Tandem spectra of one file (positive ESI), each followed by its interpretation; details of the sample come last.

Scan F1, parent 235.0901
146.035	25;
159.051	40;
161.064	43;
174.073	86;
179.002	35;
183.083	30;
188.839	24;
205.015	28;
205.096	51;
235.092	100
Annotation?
Unknown. It comes off at 2.8 min.

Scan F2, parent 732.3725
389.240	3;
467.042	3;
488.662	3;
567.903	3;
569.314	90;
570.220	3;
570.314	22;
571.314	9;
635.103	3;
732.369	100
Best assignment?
No confident match or formula. It comes off at 3.0 min.

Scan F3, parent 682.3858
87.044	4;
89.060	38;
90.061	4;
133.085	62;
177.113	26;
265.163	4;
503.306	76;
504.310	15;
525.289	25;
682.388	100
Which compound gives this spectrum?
C28H60NO17+; most likely C28H56O17 as [M+NH4]+. No structure assigned. Class: Organooxygen compounds. It comes off at 2.9 min.
Peak assignments: 87.044 = C4H7O2+; 89.060 = C4H9O2+; 265.163 = C12H25O6+; 503.306 = C22H47O12+; 682.388 = precursor
Chance of each structure for C28H56O17 [M+NH4]+: 22% OCCOCCOCCOCCOCCOCCOCCOCCOCCOCCOCCOC1OC(CO)C(O)C(O)C1O (in silico); 78% something else

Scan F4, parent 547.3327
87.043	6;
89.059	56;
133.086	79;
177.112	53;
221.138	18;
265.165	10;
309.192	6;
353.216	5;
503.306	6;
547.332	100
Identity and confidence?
The ion is C24H51O13+. Class: Organooxygen compounds. It comes off at 3.1 min.
Peak assignments: 87.043 = C4H7O2+; 89.059 = C4H9O2+; 221.138 = C10H21O5+; 265.165 = C12H25O6+; 309.192 = C14H29O7+; 353.216 = C16H33O8+; 503.306 = C22H47O12+; 547.332 = precursor

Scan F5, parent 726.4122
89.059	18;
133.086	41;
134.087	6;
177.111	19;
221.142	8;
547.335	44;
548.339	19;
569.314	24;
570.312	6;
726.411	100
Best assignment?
The ion is C30H64NO18+. Class: Organooxygen compounds. It comes off at 2.9 min.
Peak assignments: 89.059 = C4H9O2+; 221.142 = C13H19NO2+•; 547.335 = C27H49NO10+•; 726.411 = precursor

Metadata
Source: Homo sapiens
Instrument: maXis impact HD
Method: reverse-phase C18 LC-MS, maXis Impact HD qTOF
Extract: 90% ethanol-water
Material: stool (fecal swab)
Data set: American Gut Phase 1 - Metabolomics
Accession: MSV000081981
